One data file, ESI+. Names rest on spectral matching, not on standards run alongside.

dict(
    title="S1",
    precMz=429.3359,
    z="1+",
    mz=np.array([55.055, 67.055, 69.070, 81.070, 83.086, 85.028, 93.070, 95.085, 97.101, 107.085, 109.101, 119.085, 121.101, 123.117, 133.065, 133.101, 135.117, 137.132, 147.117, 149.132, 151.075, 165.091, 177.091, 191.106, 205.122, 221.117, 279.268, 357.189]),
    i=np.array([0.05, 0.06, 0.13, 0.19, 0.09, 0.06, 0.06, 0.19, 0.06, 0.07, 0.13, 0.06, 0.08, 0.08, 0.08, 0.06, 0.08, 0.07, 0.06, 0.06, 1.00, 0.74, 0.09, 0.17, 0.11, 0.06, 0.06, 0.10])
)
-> C28H45O3+; most likely C28H44O3 as [M+H]+. No structure assigned. Likely class: Prenol lipids. Retention time: 345 s.
Possible structures for C28H44O3 [M+H]+ (probability): CC(C)=CCCC(C)=CCCC(C)=CCCC(C)(O)CCc1cc(O)c(C)c(C)c1O (6%); CC(C)=CCCC(C)=CCCC(C)=CCCC(C)(O)CCc1c(C)c(O)cc(C)c1O (4%); not listed (90%)
Annotated peaks: m/z 55.055 C4H7+; m/z 67.055 C5H7+; m/z 69.070 C5H9+; m/z 81.070 C6H9+; m/z 83.086 C6H11+; m/z 85.028 C4H5O2+; m/z 93.070 C7H9+; m/z 95.085 C7H11+; m/z 97.101 C7H13+; m/z 107.085 C8H11+; m/z 109.101 C8H13+; m/z 119.085 C9H11+; m/z 121.101 C9H13+; m/z 123.117 C9H15+; m/z 133.065 C9H9O+; m/z 135.117 C10H15+; m/z 137.132 C10H17+; m/z 147.117 C11H15+; m/z 149.132 C11H17+; m/z 151.075 C9H11O2+; m/z 165.091 C10H13O2+; m/z 177.091 C11H13O2+; m/z 191.106 C12H15O2+; m/z 205.122 C13H17O2+; m/z 221.117 C13H17O3+; m/z 279.268 C19H35O+

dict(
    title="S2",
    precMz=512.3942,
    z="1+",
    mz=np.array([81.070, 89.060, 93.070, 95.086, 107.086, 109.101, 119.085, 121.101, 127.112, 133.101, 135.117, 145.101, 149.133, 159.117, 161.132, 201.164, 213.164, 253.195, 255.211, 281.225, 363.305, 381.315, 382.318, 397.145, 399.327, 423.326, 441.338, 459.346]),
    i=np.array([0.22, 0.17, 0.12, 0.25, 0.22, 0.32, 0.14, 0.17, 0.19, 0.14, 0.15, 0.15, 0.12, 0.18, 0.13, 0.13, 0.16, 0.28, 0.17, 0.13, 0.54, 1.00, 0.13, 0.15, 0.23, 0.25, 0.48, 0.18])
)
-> C29H54NO6+; most likely C29H50O6 as [M+NH4]+. No structure assigned. Retention time: 336 s.
Annotated peaks: m/z 81.070 C6H9+; m/z 93.070 C7H9+; m/z 95.086 C7H11+; m/z 107.086 C8H11+; m/z 109.101 C8H13+; m/z 119.085 C9H11+; m/z 121.101 C9H13+; m/z 127.112 C8H15O+; m/z 135.117 C10H15+; m/z 145.101 C11H13+; m/z 149.133 C11H17+; m/z 159.117 C12H15+; m/z 161.132 C12H17+; m/z 201.164 C15H21+; m/z 213.164 C16H21+; m/z 253.195 C19H25+; m/z 255.211 C19H27+; m/z 363.305 C27H39+; m/z 381.315 C27H41O+; m/z 399.327 C27H43O2+; m/z 423.326 C29H43O2+; m/z 441.338 C29H45O3+; m/z 459.346 C29H47O4+

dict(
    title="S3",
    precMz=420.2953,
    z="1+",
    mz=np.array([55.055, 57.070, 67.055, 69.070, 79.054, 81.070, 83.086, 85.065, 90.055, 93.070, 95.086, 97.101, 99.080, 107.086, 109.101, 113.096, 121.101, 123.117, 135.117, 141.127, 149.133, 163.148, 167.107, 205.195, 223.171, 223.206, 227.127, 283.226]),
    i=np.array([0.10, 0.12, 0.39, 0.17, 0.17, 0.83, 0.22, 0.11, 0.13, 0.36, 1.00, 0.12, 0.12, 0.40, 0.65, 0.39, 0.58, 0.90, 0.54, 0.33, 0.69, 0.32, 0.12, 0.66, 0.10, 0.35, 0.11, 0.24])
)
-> C21H42NO7+; most likely C21H38O7 as [M+NH4]+. No structure assigned. Retention time: 350 s.
Annotated peaks: m/z 55.055 C4H7+; m/z 57.070 C4H9+; m/z 67.055 C5H7+; m/z 69.070 C5H9+; m/z 79.054 C6H7+; m/z 81.070 C6H9+; m/z 83.086 C6H11+; m/z 85.065 C5H9O+; m/z 93.070 C7H9+; m/z 95.086 C7H11+; m/z 97.101 C7H13+; m/z 99.080 C6H11O+; m/z 107.086 C8H11+; m/z 109.101 C8H13+; m/z 113.096 C7H13O+; m/z 121.101 C9H13+; m/z 123.117 C9H15+; m/z 135.117 C10H15+; m/z 141.127 C9H17O+; m/z 149.133 C11H17+; m/z 163.148 C12H19+; m/z 167.107 C10H15O2+; m/z 205.195 C15H25+; m/z 223.206 C15H27O+; m/z 227.127 C12H19O4+; m/z 283.226 C17H31O3+

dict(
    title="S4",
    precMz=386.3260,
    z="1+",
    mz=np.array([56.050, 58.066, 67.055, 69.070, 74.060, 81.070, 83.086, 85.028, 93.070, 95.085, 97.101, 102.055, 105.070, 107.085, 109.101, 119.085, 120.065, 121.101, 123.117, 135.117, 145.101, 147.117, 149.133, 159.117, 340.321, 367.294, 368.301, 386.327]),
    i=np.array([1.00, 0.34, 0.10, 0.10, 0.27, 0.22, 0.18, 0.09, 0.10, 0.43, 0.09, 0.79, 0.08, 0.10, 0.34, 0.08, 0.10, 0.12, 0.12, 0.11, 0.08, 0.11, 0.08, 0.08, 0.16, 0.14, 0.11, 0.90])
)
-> Ion formula C22H44NO4+; adduct and structure open. Retention time: 342 s.
Annotated peaks: m/z 56.050 C3H6N+; m/z 58.066 C3H8N+; m/z 67.055 C5H7+; m/z 69.070 C5H9+; m/z 74.060 C3H8NO+; m/z 81.070 C6H9+; m/z 83.086 C6H11+; m/z 85.028 C4H5O2+; m/z 93.070 C7H9+; m/z 95.085 C7H11+; m/z 97.101 C7H13+; m/z 102.055 C4H8NO2+; m/z 105.070 C8H9+; m/z 107.085 C8H11+; m/z 109.101 C8H13+; m/z 119.085 C9H11+; m/z 120.065 C4H10NO3+; m/z 121.101 C9H13+; m/z 123.117 C9H15+; m/z 135.117 C10H15+; m/z 145.101 C11H13+; m/z 147.117 C11H15+; m/z 149.133 C11H17+; m/z 159.117 C12H15+; m/z 340.321 C21H42NO2+; m/z 386.327 precursor

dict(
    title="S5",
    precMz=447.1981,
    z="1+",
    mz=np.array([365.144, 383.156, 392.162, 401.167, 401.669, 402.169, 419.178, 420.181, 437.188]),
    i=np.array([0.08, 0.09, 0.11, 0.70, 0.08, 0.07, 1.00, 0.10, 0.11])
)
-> Unknown. Retention time: 342 s.

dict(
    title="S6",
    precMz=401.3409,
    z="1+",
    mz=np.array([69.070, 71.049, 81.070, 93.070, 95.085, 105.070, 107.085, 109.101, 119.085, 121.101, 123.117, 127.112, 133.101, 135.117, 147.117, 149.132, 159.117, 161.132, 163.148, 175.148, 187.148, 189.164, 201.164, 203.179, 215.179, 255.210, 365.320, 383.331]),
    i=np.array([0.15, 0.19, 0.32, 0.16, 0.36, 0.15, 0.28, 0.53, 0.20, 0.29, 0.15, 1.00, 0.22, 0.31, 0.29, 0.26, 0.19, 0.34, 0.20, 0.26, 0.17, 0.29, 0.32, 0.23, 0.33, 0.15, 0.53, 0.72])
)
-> [M+H]+ of C27H44O2. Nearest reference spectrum 24-oxocholesterol (LMST01010133), CC(C)C(=O)CCC(C)C1CCC2C3CC=C4CC(O)CCC4(C)C3CCC12C; the fit is partial, so an isomer is as likely. Retention time: 342 s.
Annotated peaks: m/z 69.070 C5H9+; m/z 71.049 C4H7O+; m/z 81.070 C6H9+; m/z 93.070 C7H9+; m/z 95.085 C7H11+; m/z 105.070 C8H9+; m/z 107.085 C8H11+; m/z 109.101 C8H13+; m/z 119.085 C9H11+; m/z 121.101 C9H13+; m/z 123.117 C9H15+; m/z 127.112 C8H15O+; m/z 135.117 C10H15+; m/z 147.117 C11H15+; m/z 149.132 C11H17+; m/z 159.117 C12H15+; m/z 161.132 C12H17+; m/z 163.148 C12H19+; m/z 175.148 C13H19+; m/z 187.148 C14H19+; m/z 189.164 C14H21+; m/z 201.164 C15H21+; m/z 203.179 C15H23+; m/z 215.179 C16H23+; m/z 255.210 C19H27+; m/z 365.320 C27H41+; m/z 383.331 C27H43O+

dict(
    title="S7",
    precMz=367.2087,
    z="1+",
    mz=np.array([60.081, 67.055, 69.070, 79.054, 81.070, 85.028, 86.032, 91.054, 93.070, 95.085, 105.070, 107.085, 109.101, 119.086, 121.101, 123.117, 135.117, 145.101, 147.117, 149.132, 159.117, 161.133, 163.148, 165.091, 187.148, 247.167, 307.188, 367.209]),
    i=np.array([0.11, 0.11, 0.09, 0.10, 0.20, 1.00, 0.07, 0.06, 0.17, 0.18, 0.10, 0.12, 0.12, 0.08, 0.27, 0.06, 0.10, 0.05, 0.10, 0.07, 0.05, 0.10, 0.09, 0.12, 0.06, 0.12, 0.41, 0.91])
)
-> C18H32NaO6+; most likely C18H32O6 as [M+Na]+. No structure assigned. Retention time: 336 s.
Annotated peaks: m/z 67.055 C5H7+; m/z 69.070 C5H9+; m/z 79.054 C6H7+; m/z 81.070 C6H9+; m/z 85.028 C4H5O2+; m/z 91.054 C7H7+; m/z 93.070 C7H9+; m/z 95.085 C7H11+; m/z 105.070 C8H9+; m/z 107.085 C8H11+; m/z 109.101 C8H13+; m/z 119.086 C9H11+; m/z 121.101 C9H13+; m/z 123.117 C9H15+; m/z 135.117 C10H15+; m/z 145.101 C11H13+; m/z 147.117 C11H15+; m/z 149.132 C11H17+; m/z 159.117 C12H15+; m/z 161.133 C12H17+; m/z 163.148 C12H19+; m/z 165.091 C10H13O2+; m/z 187.148 C14H19+; m/z 247.167 C14H24NaO2+; m/z 307.188 C16H28NaO4+; m/z 367.209 precursor

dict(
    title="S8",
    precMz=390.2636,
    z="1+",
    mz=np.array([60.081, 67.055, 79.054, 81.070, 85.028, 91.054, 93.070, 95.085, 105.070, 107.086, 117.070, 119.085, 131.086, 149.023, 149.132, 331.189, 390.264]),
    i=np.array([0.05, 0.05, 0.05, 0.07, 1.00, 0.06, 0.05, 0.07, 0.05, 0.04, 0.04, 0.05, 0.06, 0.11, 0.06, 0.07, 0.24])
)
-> Ion formula C23H36NO4+; adduct and structure open. Retention time: 348 s.
Annotated peaks: m/z 60.081 C3H10N+; m/z 67.055 C5H7+; m/z 79.054 C6H7+; m/z 81.070 C6H9+; m/z 85.028 C4H5O2+; m/z 91.054 C7H7+; m/z 93.070 C7H9+; m/z 95.085 C7H11+; m/z 105.070 C8H9+; m/z 107.086 C8H11+; m/z 117.070 C9H9+; m/z 119.085 C9H11+; m/z 131.086 C10H11+; m/z 149.023 C8H5O3+; m/z 149.132 C11H17+; m/z 331.189 C20H27O4+; m/z 390.264 precursor

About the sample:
Organism or sample type: Homo sapiens
Instrument: Q Exactive
Study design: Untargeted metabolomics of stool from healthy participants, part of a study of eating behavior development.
Clinical group: healthy
Method: C18 RP-UHPLC, Q Exactive, positive mode
Material: stool
Extract: ethanol-water (9:1)
Data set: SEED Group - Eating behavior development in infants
